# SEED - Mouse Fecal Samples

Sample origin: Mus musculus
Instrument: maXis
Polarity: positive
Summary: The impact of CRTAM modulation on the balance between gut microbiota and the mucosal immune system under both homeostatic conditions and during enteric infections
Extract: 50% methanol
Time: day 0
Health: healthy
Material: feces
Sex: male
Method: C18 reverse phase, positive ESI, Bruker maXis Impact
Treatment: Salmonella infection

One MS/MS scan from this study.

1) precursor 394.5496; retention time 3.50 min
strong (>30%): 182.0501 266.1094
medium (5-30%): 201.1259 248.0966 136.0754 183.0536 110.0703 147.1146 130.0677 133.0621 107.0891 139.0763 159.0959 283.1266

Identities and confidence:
1 (394.5496): Unassigned.
